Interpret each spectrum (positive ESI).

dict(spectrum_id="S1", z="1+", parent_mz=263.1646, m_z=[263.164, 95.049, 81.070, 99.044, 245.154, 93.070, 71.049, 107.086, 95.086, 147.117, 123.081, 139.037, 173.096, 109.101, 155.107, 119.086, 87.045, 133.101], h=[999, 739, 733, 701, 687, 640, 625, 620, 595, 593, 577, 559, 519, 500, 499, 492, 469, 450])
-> The ion is C16H23O3+. tR 2.8 min.
Fragment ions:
  263.164 = precursor
  245.154 = C16H21O2+ loss of H2O
  173.096 = C12H13O+ loss of C4H10O2
  155.107 = C9H15O2+
  147.117 = C11H15+
  133.101 = C10H13+
  123.081 = C8H11O+
  119.086 = C9H11+
  109.101 = C8H13+
  107.086 = C8H11+
  99.044 = C5H7O2+
  95.086 = C7H11+
  95.049 = C6H7O+
  93.070 = C7H9+
  87.045 = C4H7O2+
  81.070 = C6H9+
  71.049 = C4H7O+

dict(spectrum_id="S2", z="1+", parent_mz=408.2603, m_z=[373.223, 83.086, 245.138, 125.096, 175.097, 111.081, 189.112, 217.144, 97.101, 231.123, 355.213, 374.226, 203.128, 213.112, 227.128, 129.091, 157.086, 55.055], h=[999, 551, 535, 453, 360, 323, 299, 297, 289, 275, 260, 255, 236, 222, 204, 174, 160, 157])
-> Ion C19H38NO8+, likely [M+NH4]+ of C19H34O8; structure open. tR 2.8 min.
Fragment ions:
  373.223 = C19H33O7+ loss of H2O + NH3
  355.213 = C19H31O6+ loss of 2 H2O + NH3
  245.138 = C12H21O5+
  231.123 = C11H19O5+
  217.144 = C11H21O4+
  213.112 = C11H17O4+
  203.128 = C10H19O4+
  189.112 = C9H17O4+
  175.097 = C8H15O4+
  157.086 = C8H13O3+
  129.091 = C7H13O2+
  125.096 = C8H13O+
  111.081 = C7H11O+
  97.101 = C7H13+
  83.086 = C6H11+
  55.055 = C4H7+

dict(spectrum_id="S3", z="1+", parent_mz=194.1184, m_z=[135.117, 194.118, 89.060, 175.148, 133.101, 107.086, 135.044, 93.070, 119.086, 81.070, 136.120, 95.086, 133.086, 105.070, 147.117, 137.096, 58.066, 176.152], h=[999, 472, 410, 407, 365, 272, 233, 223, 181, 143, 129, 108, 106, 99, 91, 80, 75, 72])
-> The ion is C11H16NO2+. tR 2.8 min.
Fragment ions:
  194.118 = precursor
  137.096 = C9H13O+ loss of C2H3NO
  135.117 = C10H15+ loss of CHNO2
  135.044 = C8H7O2+ loss of C3H9N
  133.101 = C10H13+ loss of CH3NO2
  119.086 = C9H11+ loss of C2H5NO2
  107.086 = C8H11+ loss of C3H5NO2
  105.070 = C8H9+ loss of C3H7NO2
  95.086 = C7H11+ loss of C4H5NO2
  93.070 = C7H9+
  81.070 = C6H9+
  58.066 = C3H8N+

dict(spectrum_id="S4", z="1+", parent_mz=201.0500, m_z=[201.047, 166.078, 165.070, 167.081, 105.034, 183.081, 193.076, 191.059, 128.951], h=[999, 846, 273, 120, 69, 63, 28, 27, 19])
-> No annotation. tR 2.9 min.

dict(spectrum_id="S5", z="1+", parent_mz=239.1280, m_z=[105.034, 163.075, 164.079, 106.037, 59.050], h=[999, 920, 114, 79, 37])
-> Ion C13H19O4+, likely [M+H]+ of C13H18O4; structure open. Class: Benzene and substituted derivatives. tR 2.9 min.
Fragment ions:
  163.075 = C10H11O2+ loss of C3H8O2
  105.034 = C7H5O+

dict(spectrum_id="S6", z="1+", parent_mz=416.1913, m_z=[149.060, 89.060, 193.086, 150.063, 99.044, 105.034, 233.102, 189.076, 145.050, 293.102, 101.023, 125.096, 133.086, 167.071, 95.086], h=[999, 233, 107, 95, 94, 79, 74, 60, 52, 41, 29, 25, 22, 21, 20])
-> Ion C19H30NO9+, likely [M+NH4]+ of C19H26O9; structure open. Class: Benzene and substituted derivatives. tR 2.9 min.
Fragment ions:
  233.102 = C10H17O6+
  193.086 = C11H13O3+
  189.076 = C8H13O5+
  149.060 = C9H9O2+
  145.050 = C6H9O4+
  105.034 = C7H5O+
  99.044 = C5H7O2+
  89.060 = C4H9O2+
Ranked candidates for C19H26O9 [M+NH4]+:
  O=C(CCC(=O)OCCOCCOC(=O)c1ccccc1)OCCOCCO (in silico), p=0.11
  none of these, p=0.89

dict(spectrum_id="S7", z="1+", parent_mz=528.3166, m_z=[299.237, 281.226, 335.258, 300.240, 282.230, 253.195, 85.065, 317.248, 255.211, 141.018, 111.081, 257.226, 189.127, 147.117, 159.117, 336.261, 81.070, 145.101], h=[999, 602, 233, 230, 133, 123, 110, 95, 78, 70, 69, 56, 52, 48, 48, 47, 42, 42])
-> Ion C27H46NO9+, likely [M+NH4]+ of C27H42O9; structure open. Class: Steroids and steroid derivatives. tR 2.9 min.
Fragment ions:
  335.258 = C21H35O3+
  317.248 = C21H33O2+
  299.237 = C21H31O+
  281.226 = C21H29+
  257.226 = C19H29+
  255.211 = C19H27+
  253.195 = C19H25+
  189.127 = C13H17O+
  159.117 = C12H15+
  147.117 = C11H15+
  145.101 = C11H13+
  141.018 = C6H5O4+
  111.081 = C7H11O+
  85.065 = C5H9O+
  81.070 = C6H9+

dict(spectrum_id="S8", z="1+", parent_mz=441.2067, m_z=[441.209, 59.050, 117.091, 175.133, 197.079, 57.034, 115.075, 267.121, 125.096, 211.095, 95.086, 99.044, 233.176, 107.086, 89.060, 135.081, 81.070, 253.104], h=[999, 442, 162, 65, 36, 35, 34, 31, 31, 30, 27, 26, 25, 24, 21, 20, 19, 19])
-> Ion C20H34NaO9+, likely [M+Na]+ of C20H34O9; structure open. tR 2.9 min.
Fragment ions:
  441.209 = precursor
  267.121 = C12H20NaO5+
  253.104 = C11H18NaO5+
  233.176 = C12H25O4+
  211.095 = C9H16NaO4+
  197.079 = C8H14NaO4+
  175.133 = C9H19O3+
  135.081 = C9H11O+
  125.096 = C8H13O+
  117.091 = C6H13O2+
  115.075 = C6H11O2+
  107.086 = C8H11+
  99.044 = C5H7O2+
  95.086 = C7H11+
  89.060 = C4H9O2+
  81.070 = C6H9+
  59.050 = C3H7O+
  57.034 = C3H5O+

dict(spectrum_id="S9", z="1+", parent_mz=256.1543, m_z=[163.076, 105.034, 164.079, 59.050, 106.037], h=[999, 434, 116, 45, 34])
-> Ion C13H22NO4+, likely [M+NH4]+ of C13H18O4; structure open. Class: Benzene and substituted derivatives. tR 2.9 min.
Fragment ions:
  163.076 = C10H11O2+ loss of C3H11NO2
  105.034 = C7H5O+
  59.050 = C3H7O+
Ranked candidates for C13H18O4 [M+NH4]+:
  1-(1-hydroxypropan-2-yloxy)propan-2-yl benzoate, CC(CO)OCC(C)OC(=O)c1ccccc1, p=0.13
  1-(2-hydroxypropoxy)propan-2-yl benzoate, CC(O)COCC(C)OC(=O)c1ccccc1, p=0.10
  2-(2-hydroxypropoxy)propyl benzoate, CC(O)COC(C)COC(=O)c1ccccc1, p=0.08
  2-(1-hydroxypropan-2-yloxy)propyl benzoate, CC(CO)OC(C)COC(=O)c1ccccc1, p=0.05
  none of these, p=0.64

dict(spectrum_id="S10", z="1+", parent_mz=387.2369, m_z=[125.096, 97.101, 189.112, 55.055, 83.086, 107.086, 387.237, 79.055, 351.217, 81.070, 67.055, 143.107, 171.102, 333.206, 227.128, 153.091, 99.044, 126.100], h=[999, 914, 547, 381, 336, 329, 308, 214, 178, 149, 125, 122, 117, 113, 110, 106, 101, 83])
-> The ion is C20H35O7+. tR 3.0 min.
Fragment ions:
  387.237 = precursor
  351.217 = C20H31O5+ loss of 2 H2O
  333.206 = C20H29O4+ loss of 3 H2O
  227.128 = C12H19O4+
  189.112 = C9H17O4+
  171.102 = C9H15O3+
  153.091 = C9H13O2+
  143.107 = C8H15O2+
  125.096 = C8H13O+
  107.086 = C8H11+
  99.044 = C5H7O2+
  97.101 = C7H13+
  83.086 = C6H11+
  81.070 = C6H9+
  79.055 = C6H7+
  67.055 = C5H7+
  55.055 = C4H7+

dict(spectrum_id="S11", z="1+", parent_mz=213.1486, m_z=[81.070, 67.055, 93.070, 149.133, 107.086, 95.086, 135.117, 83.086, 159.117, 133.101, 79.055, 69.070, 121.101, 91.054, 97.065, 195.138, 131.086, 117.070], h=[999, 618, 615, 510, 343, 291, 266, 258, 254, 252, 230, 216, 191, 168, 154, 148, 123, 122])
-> The ion is C12H21O3+. tR 3.0 min.
Fragment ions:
  195.138 = C12H19O2+ loss of H2O
  159.117 = C12H15+ loss of 3 H2O
  149.133 = C11H17+ loss of CH2O2 + H2O
  135.117 = C10H15+ loss of C2H6O3
  133.101 = C10H13+ loss of C2H8O3
  131.086 = C10H11+ loss of C2H10O3
  121.101 = C9H13+ loss of C3H8O3
  117.070 = C9H9+ loss of C3H12O3
  107.086 = C8H11+
  97.065 = C6H9O+
  95.086 = C7H11+
  93.070 = C7H9+
  91.054 = C7H7+
  83.086 = C6H11+
  81.070 = C6H9+
  79.055 = C6H7+
  69.070 = C5H9+
  67.055 = C5H7+

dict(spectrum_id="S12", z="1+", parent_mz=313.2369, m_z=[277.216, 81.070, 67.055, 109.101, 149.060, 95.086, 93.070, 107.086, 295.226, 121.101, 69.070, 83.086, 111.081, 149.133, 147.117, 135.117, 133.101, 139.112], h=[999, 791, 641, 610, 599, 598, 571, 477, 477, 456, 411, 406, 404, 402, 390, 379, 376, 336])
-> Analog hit: FA 18:2;O3 | [M+H-H2O]+ | delta +2.0157 | +H2. Ion formula C18H33O4+. Most simply two more hydrogens (a reduced form), position undetermined. Treat the relationship as a lead only. tR 3.0 min.
Fragment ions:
  295.226 = C18H31O3+ loss of H2O
  277.216 = C18H29O2+ loss of 2 H2O
  149.133 = C11H17+
  147.117 = C11H15+
  139.112 = C9H15O+
  135.117 = C10H15+
  133.101 = C10H13+
  121.101 = C9H13+
  111.081 = C7H11O+
  109.101 = C8H13+
  107.086 = C8H11+
  95.086 = C7H11+
  93.070 = C7H9+
  83.086 = C6H11+
  81.070 = C6H9+
  69.070 = C5H9+
  67.055 = C5H7+

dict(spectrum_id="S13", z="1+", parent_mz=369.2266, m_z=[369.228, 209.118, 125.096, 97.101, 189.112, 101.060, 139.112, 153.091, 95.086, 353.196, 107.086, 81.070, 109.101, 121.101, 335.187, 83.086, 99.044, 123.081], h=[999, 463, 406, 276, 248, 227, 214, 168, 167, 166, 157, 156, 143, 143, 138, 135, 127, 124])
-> The ion is C20H33O6+. Another ion of the same compound would help confirm this. tR 3.0 min.
Fragment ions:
  369.228 = precursor
  353.196 = C19H29O6+ loss of CH4
  335.187 = C19H27O5+ loss of CH6O
  209.118 = C12H17O3+
  189.112 = C9H17O4+
  153.091 = C9H13O2+
  139.112 = C9H15O+
  125.096 = C8H13O+
  123.081 = C8H11O+
  121.101 = C9H13+
  109.101 = C8H13+
  107.086 = C8H11+
  101.060 = C5H9O2+
  99.044 = C5H7O2+
  97.101 = C7H13+
  95.086 = C7H11+
  83.086 = C6H11+
  81.070 = C6H9+

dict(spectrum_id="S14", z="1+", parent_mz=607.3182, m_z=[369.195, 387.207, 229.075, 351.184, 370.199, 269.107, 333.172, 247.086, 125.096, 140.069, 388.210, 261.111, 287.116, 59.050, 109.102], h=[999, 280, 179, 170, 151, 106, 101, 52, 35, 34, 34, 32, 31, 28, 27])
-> No annotation. tR 3.0 min.

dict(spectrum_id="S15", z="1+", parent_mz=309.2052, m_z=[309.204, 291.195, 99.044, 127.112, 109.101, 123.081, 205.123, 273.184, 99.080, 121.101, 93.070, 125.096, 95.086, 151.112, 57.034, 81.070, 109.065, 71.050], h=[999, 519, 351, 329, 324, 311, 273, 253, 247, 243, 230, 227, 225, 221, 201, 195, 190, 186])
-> Unassigned. tR 3.0 min.

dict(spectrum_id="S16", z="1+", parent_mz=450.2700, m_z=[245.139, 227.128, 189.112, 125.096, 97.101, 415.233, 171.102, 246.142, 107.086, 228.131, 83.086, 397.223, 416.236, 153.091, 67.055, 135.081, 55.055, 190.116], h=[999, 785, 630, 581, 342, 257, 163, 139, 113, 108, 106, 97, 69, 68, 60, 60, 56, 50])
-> Ion formula probably C21H40NO9+. tR 3.0 min.
Fragment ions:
  415.233 = C21H35O8+ loss of H2O + NH3
  397.223 = C21H33O7+ loss of 2 H2O + NH3
  245.139 = C12H21O5+
  227.128 = C12H19O4+
  189.112 = C9H17O4+
  171.102 = C9H15O3+
  153.091 = C9H13O2+
  135.081 = C9H11O+
  125.096 = C8H13O+
  107.086 = C8H11+
  97.101 = C7H13+
  83.086 = C6H11+
  67.055 = C5H7+
  55.055 = C4H7+

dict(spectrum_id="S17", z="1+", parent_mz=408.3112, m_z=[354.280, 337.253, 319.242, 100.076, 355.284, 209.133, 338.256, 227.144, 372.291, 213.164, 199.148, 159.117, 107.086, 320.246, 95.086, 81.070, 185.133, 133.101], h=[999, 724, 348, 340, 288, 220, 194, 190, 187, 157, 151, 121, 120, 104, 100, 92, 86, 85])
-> Level 3: related to the [M+H]+ ion of a known compound, CC(CCC(=O)OCCN)C1CCC2C3C(O)CC4CC(O)CCC4(C)C3CC(O)C12C, with -C2H4O (-44.0262 Da). So [M+H]+ of C24H41NO4. Treat the relationship as a lead only. tR 3.0 min.
Fragment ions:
  372.291 = C24H38NO2+ loss of 2 H2O
  354.280 = C24H36NO+ loss of 3 H2O
  337.253 = C24H33O+ loss of H9NO3
  319.242 = C24H31+ loss of H11NO4
  213.164 = C16H21+
  209.133 = C16H17+
  199.148 = C15H19+
  185.133 = C14H17+
  159.117 = C12H15+
  133.101 = C10H13+
  107.086 = C8H11+
  100.076 = C5H10NO+
  95.086 = C7H11+

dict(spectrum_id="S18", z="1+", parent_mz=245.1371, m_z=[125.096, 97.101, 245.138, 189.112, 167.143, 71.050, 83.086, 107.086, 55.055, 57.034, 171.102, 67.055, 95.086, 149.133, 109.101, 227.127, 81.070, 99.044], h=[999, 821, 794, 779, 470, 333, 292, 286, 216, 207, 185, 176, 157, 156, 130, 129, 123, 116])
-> The ion is C12H21O5+. tR 3.0 min.
Fragment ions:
  245.138 = precursor
  227.127 = C12H19O4+ loss of H2O
  189.112 = C9H17O4+ loss of C3H4O
  171.102 = C9H15O3+ loss of C3H6O2
  167.143 = C11H19O+ loss of CH2O4
  149.133 = C11H17+ loss of CH4O5
  125.096 = C8H13O+
  109.101 = C8H13+
  107.086 = C8H11+
  99.044 = C5H7O2+
  97.101 = C7H13+
  95.086 = C7H11+
  83.086 = C6H11+
  81.070 = C6H9+
  71.050 = C4H7O+
  67.055 = C5H7+
  57.034 = C3H5O+
  55.055 = C4H7+

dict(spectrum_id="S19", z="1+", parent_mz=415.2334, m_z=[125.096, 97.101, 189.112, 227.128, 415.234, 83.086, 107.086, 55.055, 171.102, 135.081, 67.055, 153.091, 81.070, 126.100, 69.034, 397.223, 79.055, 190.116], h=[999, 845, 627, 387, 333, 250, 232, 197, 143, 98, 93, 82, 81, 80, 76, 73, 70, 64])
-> The ion is C21H35O8+. tR 3.1 min.
Fragment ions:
  415.234 = precursor
  397.223 = C21H33O7+ loss of H2O
  227.128 = C12H19O4+
  189.112 = C9H17O4+
  171.102 = C9H15O3+
  153.091 = C9H13O2+
  135.081 = C9H11O+
  125.096 = C8H13O+
  107.086 = C8H11+
  97.101 = C7H13+
  83.086 = C6H11+
  81.070 = C6H9+
  79.055 = C6H7+
  69.034 = C4H5O+
  67.055 = C5H7+
  55.055 = C4H7+

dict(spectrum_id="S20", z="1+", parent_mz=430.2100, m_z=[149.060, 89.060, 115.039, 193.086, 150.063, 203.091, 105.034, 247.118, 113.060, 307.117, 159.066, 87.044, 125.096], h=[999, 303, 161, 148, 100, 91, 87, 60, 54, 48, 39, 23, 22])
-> Ion C20H32NO9+, likely [M+NH4]+ of C20H28O9; structure open. Class: Benzene and substituted derivatives. tR 3.1 min.
Fragment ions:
  247.118 = C11H19O6+
  203.091 = C9H15O5+
  193.086 = C11H13O3+
  149.060 = C9H9O2+
  115.039 = C5H7O3+
  113.060 = C6H9O2+
  105.034 = C7H5O+
  89.060 = C4H9O2+
Ranked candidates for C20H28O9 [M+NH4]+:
  O=C(CCCC(=O)OCCOCCOC(=O)c1ccccc1)OCCOCCO (in silico), p=0.12
  none of these, p=0.88

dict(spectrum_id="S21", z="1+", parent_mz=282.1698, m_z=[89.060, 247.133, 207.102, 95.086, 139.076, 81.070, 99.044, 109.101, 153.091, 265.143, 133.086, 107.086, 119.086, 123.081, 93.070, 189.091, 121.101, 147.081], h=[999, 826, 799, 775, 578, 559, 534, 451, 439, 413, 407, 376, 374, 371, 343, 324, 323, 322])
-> The ion is C15H24NO4+. tR 3.1 min.
Fragment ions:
  265.143 = C15H21O4+ loss of NH3
  247.133 = C15H19O3+ loss of H2O + NH3
  207.102 = C12H15O3+ loss of C3H9NO
  189.091 = C12H13O2+ loss of C3H11NO2
  153.091 = C9H13O2+
  147.081 = C10H11O+
  139.076 = C8H11O2+
  123.081 = C8H11O+
  121.101 = C9H13+
  119.086 = C9H11+
  109.101 = C8H13+
  107.086 = C8H11+
  99.044 = C5H7O2+
  95.086 = C7H11+
  93.070 = C7H9+
  81.070 = C6H9+

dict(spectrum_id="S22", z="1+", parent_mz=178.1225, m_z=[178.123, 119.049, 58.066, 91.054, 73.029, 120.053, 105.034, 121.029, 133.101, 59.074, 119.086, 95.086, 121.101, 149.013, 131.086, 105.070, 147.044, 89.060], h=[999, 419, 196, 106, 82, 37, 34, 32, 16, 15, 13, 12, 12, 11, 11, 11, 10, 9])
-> The ion is C11H16NO+. tR 3.1 min.
Fragment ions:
  178.123 = precursor
  119.049 = C8H7O+ loss of C3H9N
  105.034 = C7H5O+ loss of C4H11N
  91.054 = C7H7+ loss of C4H9NO
  58.066 = C3H8N+
Ranked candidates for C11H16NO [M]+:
  (2-formylphenyl)methyl-trimethylazanium, C[N+](C)(C)Cc1ccccc1C=O, p=0.16
  trimethyl(phenacyl)azanium, C[N+](C)(C)CC(=O)c1ccccc1, p=0.09
  (3-formylphenyl)methyl-trimethylazanium, C[N+](C)(C)Cc1cccc(C=O)c1, p=0.06
  none of these, p=0.69

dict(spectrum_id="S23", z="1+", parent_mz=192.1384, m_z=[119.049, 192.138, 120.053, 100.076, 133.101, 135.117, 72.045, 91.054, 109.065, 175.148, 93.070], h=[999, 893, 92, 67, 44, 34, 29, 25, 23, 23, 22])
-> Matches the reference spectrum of DEET. Formula C12H17NO, ion [M+H]+, structure CCN(CC)C(=O)c1cccc(C)c1. Compound class: Benzenoids > Benzene and substituted derivatives. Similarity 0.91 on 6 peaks. tR 3.1 min.
Fragment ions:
  192.138 = precursor
  119.049 = C8H7O+ from *C(=O)c1cccc(C)c1
  109.065 = C7H9O+ loss of C5H9N
  100.076 = C5H10NO+ from *C(=O)N(CC)CC
  91.054 = C7H7+ from *c1cccc(C)c1
  72.045 = C3H6NO+

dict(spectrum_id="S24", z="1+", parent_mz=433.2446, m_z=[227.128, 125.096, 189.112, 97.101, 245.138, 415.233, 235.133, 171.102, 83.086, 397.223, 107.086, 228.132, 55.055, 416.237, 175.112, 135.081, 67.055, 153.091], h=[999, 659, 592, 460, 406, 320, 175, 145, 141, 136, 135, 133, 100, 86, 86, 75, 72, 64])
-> Ion formula probably C21H37O9+. tR 3.1 min.
Fragment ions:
  415.233 = C21H35O8+ loss of H2O
  397.223 = C21H33O7+ loss of 2 H2O
  245.138 = C12H21O5+
  235.133 = C14H19O3+
  227.128 = C12H19O4+
  189.112 = C9H17O4+
  175.112 = C12H15O+
  171.102 = C9H15O3+
  153.091 = C9H13O2+
  135.081 = C9H11O+
  125.096 = C8H13O+
  107.086 = C8H11+
  97.101 = C7H13+
  83.086 = C6H11+
  67.055 = C5H7+
  55.055 = C4H7+

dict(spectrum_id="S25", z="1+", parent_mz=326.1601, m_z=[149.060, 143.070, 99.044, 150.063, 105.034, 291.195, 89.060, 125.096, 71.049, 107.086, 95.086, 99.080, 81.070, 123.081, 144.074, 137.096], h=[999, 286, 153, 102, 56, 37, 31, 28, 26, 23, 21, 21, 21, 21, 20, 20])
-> Ion C16H24NO6+, likely [M+NH4]+ of C16H20O6; structure open. Class: Benzene and substituted derivatives. tR 3.1 min.
Fragment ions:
  149.060 = C9H9O2+
  143.070 = C7H11O3+
  105.034 = C7H5O+
  99.044 = C5H7O2+
Ranked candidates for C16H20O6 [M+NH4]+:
  CC(=O)CCC(=O)OCCOCCOC(=O)c1ccccc1 (in silico), p=0.20
  none of these, p=0.80

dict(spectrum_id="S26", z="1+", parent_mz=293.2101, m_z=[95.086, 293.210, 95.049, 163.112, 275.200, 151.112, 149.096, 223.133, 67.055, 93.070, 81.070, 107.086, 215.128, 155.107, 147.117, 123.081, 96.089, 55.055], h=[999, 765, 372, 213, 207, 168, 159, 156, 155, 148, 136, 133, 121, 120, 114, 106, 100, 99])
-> The ion is C18H29O3+. Class: Fatty Acyls. tR 3.1 min.
Fragment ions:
  293.210 = precursor
  275.200 = C18H27O2+ loss of H2O
  223.133 = C13H19O3+ loss of C5H10
  163.112 = C11H15O+
  155.107 = C9H15O2+
  151.112 = C10H15O+
  149.096 = C10H13O+
  147.117 = C11H15+
  123.081 = C8H11O+
  107.086 = C8H11+
  95.086 = C7H11+
  95.049 = C6H7O+
  93.070 = C7H9+
  81.070 = C6H9+
  67.055 = C5H7+
  55.055 = C4H7+

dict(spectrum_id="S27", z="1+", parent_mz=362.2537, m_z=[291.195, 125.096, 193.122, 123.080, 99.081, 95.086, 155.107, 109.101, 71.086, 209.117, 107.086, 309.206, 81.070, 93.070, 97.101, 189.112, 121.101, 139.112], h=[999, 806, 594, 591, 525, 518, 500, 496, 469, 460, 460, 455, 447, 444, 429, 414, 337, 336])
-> Ion C18H36NO6+, likely [M+NH4]+ of C18H32O6; structure open. tR 3.1 min.
Fragment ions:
  309.206 = C18H29O4+ loss of 2 H2O + NH3
  291.195 = C18H27O3+ loss of H9NO3
  193.122 = C12H17O2+
  189.112 = C9H17O4+
  155.107 = C9H15O2+
  139.112 = C9H15O+
  125.096 = C8H13O+
  123.080 = C8H11O+
  121.101 = C9H13+
  109.101 = C8H13+
  107.086 = C8H11+
  99.081 = C6H11O+
  97.101 = C7H13+
  95.086 = C7H11+
  93.070 = C7H9+
  81.070 = C6H9+
  71.086 = C5H11+

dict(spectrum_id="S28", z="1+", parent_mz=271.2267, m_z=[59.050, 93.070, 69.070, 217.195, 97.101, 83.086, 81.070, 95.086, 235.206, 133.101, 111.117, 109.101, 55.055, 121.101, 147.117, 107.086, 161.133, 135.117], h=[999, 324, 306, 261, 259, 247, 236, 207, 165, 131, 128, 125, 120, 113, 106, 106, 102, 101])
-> Ion C16H31O3+, likely [M+H]+ of C16H30O3; structure open. tR 3.1 min.
Fragment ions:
  235.206 = C16H27O+ loss of 2 H2O
  217.195 = C16H25+ loss of 3 H2O
  147.117 = C11H15+
  135.117 = C10H15+
  133.101 = C10H13+
  121.101 = C9H13+
  111.117 = C8H15+
  109.101 = C8H13+
  107.086 = C8H11+
  97.101 = C7H13+
  95.086 = C7H11+
  93.070 = C7H9+
  83.086 = C6H11+
  81.070 = C6H9+
  69.070 = C5H9+
  59.050 = C3H7O+
  55.055 = C4H7+

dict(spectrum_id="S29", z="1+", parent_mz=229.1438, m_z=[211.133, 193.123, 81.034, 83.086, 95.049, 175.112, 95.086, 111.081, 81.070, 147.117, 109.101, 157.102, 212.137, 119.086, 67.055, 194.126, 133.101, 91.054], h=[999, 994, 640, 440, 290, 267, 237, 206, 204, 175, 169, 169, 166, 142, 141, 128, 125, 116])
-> The ion is C12H21O4+. tR 3.2 min.
Fragment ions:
  211.133 = C12H19O3+ loss of H2O
  193.123 = C12H17O2+ loss of 2 H2O
  175.112 = C12H15O+ loss of 3 H2O
  157.102 = C12H13+ loss of H8O4
  147.117 = C11H15+ loss of CH6O4
  133.101 = C10H13+ loss of C2H8O4
  119.086 = C9H11+
  111.081 = C7H11O+
  109.101 = C8H13+
  95.086 = C7H11+
  95.049 = C6H7O+
  91.054 = C7H7+
  83.086 = C6H11+
  81.070 = C6H9+
  81.034 = C5H5O+
  67.055 = C5H7+

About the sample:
Sample origin: Homo sapiens
Acquired on: Q Exactive
Extract: ethanol-water (9:1)
Time: day 4
Material: feces
Method: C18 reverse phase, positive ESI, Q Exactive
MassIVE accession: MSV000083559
